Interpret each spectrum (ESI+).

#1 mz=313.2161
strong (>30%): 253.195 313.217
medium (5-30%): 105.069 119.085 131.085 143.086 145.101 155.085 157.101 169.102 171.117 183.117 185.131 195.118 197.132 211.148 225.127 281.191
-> Peaks explained: 253.195 C19H25+, 197.132 C15H17+, 155.085 C12H11+, 143.086 C11H11+. Ion formula C21H29O2+; adduct and structure open. (p = 1.00). Eluted at 11.0 min.

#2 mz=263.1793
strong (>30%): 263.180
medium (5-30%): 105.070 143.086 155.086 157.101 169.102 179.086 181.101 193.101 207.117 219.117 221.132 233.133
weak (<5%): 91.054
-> Ion formula C20H23+; adduct and structure open. Another ion of the same compound would help confirm this. (p = 0.92). Eluted at 11.1 min.

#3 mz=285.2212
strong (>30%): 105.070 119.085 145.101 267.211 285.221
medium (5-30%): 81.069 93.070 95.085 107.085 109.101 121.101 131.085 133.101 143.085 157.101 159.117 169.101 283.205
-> Peaks explained: 267.211 C20H27+, 105.070 C8H9+. Ion formula C20H29O+; adduct and structure open. (p = 1.00). Eluted at 10.9 min.

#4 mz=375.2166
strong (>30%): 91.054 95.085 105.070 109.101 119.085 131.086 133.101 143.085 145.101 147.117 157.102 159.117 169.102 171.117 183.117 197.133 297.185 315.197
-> Peaks explained: 297.185 C20H25O2+, 119.085 C9H11+, 105.070 C8H9+. Ion formula C22H31O5+; adduct and structure open. (p = 1.00). Eluted at 10.7 min.

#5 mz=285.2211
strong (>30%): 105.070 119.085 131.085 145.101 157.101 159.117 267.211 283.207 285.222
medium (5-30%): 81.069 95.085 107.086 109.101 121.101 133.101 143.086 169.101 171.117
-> Main product ions: 267.211 C20H27+, 143.086 C11H11+, 119.085 C9H11+, 107.086 C8H11+, 105.070 C8H9+, 95.085 C7H11+. Ion formula C20H29O+; adduct and structure open. (p = 1.00). Eluted at 10.7 min.

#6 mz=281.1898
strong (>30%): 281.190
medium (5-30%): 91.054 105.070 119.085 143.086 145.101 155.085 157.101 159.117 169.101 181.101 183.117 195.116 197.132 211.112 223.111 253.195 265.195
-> Peaks explained: 211.112 C15H15O+, 197.132 C15H17+, 195.116 C15H15+, 155.085 C12H11+, 143.086 C11H11+, 105.070 C8H9+. Ion formula C20H25O+; adduct and structure open. (p = 0.94). Eluted at 11.0 min.

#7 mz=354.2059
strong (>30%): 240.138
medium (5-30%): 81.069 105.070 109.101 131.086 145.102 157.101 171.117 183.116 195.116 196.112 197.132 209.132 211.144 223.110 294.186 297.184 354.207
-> Assigned ions: 297.184 C20H25O2+, 294.186 C20H24NO+, 240.138 C16H18NO+, 109.101 C8H13+. Ion formula C22H28NO3+; adduct and structure open. (p = 0.96). Eluted at 10.8 min.

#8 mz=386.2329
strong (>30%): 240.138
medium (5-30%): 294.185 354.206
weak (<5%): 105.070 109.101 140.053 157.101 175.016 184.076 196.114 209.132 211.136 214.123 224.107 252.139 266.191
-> Main product ions: 354.206 C22H28NO3+, 294.185 C20H24NO+, 240.138 C16H18NO+, 214.123 C14H16NO+. Ion formula C23H32NO4+; adduct and structure open. (p = 0.92). Eluted at 10.9 min.

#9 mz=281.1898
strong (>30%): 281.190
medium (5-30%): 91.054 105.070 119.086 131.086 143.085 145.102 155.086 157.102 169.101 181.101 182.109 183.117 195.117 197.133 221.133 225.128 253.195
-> Peaks explained: 197.133 C15H17+, 155.086 C12H11+, 143.085 C11H11+. Ion formula C20H25O+; adduct and structure open. (p = 0.94). Eluted at 11.1 min.

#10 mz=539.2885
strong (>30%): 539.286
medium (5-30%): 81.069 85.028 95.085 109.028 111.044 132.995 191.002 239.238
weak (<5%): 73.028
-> Ion formula C25H47O10S+; adduct and structure open. Another ion of the same compound would help confirm this. (p = 0.94). Eluted at 10.8 min.

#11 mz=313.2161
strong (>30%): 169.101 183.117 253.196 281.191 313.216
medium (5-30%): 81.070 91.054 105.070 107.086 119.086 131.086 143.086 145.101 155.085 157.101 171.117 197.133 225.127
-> Main product ions: 281.191 C20H25O+, 253.196 C19H25+, 197.133 C15H17+, 105.070 C8H9+. Ion formula C21H29O2+; adduct and structure open. (p = 1.00). Eluted at 11.1 min.

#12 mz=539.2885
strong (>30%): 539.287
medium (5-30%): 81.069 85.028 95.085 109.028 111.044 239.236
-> Ion formula C25H47O10S+; adduct and structure open. Another ion of the same compound would help confirm this. (p = 0.94). Eluted at 10.8 min.

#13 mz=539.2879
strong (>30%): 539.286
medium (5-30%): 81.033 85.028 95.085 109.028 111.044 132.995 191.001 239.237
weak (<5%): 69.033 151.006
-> Ion formula C25H47O10S+; adduct and structure open. Another ion of the same compound would help confirm this. (p = 0.94). Eluted at 10.8 min.

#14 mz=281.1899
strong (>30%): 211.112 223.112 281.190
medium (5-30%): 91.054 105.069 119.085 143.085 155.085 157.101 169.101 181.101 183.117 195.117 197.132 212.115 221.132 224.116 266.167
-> Assigned ions: 223.112 C16H15O+, 211.112 C15H15O+, 197.132 C15H17+, 155.085 C12H11+. Ion formula C20H25O+; adduct and structure open. (p = 0.99). Eluted at 10.9 min.

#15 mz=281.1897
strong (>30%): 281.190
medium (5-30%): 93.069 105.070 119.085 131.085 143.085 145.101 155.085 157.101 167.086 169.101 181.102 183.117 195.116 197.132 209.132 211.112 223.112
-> Assigned ions: 223.112 C16H15O+, 211.112 C15H15O+. Ion formula C20H25O+; adduct and structure open. (p = 0.99). Eluted at 10.9 min.

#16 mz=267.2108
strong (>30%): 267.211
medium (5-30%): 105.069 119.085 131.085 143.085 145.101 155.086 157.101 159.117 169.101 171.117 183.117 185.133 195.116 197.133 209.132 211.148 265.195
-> Fragments: 211.148 C16H19+, 197.133 C15H17+, 155.086 C12H11+, 143.085 C11H11+, 119.085 C9H11+, 105.069 C8H9+. Ion formula C20H27+; adduct and structure open. (p = 1.00). Eluted at 11.0 min.

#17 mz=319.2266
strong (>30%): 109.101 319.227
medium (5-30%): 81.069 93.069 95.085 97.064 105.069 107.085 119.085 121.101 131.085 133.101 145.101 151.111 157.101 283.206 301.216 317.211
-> Fragment formulas: 301.216 C20H29O2+, 283.206 C20H27O+, 109.101 C8H13+, 107.085 C8H11+. Ion formula C20H31O3+; adduct and structure open. (p = 0.99). Eluted at 10.8 min.

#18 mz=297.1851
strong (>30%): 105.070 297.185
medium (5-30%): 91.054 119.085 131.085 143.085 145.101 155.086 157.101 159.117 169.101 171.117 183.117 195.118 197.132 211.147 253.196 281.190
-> Main product ions: 143.085 C11H11+, 105.070 C8H9+. Ion formula C20H25O2+; adduct and structure open. (p = 1.00). Eluted at 10.8 min.

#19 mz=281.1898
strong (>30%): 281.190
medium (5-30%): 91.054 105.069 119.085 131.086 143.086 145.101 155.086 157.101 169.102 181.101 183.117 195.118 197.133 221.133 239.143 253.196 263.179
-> Assigned ions: 221.133 C17H17+, 197.133 C15H17+, 105.069 C8H9+. Ion formula C20H25O+; adduct and structure open. (p = 0.94). Eluted at 10.7 min.

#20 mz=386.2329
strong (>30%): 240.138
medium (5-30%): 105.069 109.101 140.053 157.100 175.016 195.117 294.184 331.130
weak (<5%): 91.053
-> Peaks explained: 294.184 C20H24NO+, 240.138 C16H18NO+, 109.101 C8H13+. Ion formula C23H32NO4+; adduct and structure open. (p = 0.92). Eluted at 10.9 min.

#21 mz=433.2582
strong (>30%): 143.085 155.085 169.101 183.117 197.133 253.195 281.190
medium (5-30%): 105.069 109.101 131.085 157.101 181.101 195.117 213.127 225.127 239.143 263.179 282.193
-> Peaks explained: 281.190 C20H25O+, 253.195 C19H25+, 197.133 C15H17+, 155.085 C12H11+. Ion formula C25H37O6+; adduct and structure open. (p = 1.00). Eluted at 11.0 min.

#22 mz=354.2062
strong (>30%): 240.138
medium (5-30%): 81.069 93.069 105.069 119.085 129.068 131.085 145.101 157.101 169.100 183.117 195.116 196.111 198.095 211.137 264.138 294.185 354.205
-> Fragments: 294.185 C20H24NO+, 240.138 C16H18NO+. Ion formula C22H28NO3+; adduct and structure open. (p = 0.96). Eluted at 10.8 min.

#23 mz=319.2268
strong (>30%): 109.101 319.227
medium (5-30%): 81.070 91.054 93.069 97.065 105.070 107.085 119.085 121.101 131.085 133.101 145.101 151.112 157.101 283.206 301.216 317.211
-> Fragment formulas: 301.216 C20H29O2+, 119.085 C9H11+, 109.101 C8H13+, 107.085 C8H11+, 105.070 C8H9+, 81.070 C6H9+. Ion formula C20H31O3+; adduct and structure open. (p = 1.00). Eluted at 10.8 min.

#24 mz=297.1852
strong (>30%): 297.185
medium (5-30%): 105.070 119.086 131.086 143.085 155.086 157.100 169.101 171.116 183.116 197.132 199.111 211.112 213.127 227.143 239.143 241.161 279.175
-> Main product ions: 239.143 C17H19O+, 227.143 C16H19O+, 199.111 C14H15O+, 143.085 C11H11+. Ion formula C20H25O2+; adduct and structure open. (p = 0.99). Eluted at 11.0 min.

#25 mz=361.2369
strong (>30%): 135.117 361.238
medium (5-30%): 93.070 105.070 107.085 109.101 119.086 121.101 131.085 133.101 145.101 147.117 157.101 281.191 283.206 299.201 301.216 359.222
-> Fragments: 283.206 C20H27O+, 135.117 C10H15+, 107.085 C8H11+, 105.070 C8H9+. Ion formula C22H33O4+; adduct and structure open. (p = 1.00). Eluted at 11.1 min.

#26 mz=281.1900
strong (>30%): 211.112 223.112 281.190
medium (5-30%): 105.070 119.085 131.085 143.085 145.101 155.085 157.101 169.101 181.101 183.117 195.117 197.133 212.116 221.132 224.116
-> Fragment formulas: 223.112 C16H15O+, 211.112 C15H15O+, 197.133 C15H17+, 195.117 C15H15+, 155.085 C12H11+, 143.085 C11H11+. Ion formula C20H25O+; adduct and structure open. (p = 0.99). Eluted at 10.9 min.

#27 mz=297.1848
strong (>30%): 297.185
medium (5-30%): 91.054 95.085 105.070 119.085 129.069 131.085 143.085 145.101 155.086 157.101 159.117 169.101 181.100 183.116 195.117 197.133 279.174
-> Ion formula C20H25O2+; adduct and structure open. (p = 1.00). Eluted at 10.7 min.

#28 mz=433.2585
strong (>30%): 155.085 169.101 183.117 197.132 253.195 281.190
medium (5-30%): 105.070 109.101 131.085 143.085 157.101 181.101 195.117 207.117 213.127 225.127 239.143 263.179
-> Ion formula C25H37O6+; adduct and structure open. (p = 1.00). Eluted at 11.0 min.

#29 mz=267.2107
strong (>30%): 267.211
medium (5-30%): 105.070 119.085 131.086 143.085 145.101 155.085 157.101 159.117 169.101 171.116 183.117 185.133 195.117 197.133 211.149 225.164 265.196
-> Main product ions: 143.085 C11H11+, 105.070 C8H9+. Ion formula C20H27+; adduct and structure open. (p = 1.00). Eluted at 11.0 min.

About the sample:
Organism or sample type: Dictyota menstrualis
MS platform: impact II
Preparation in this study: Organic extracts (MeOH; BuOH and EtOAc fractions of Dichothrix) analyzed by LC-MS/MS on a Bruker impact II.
Data set: Sea Urchin Feeding studies
MassIVE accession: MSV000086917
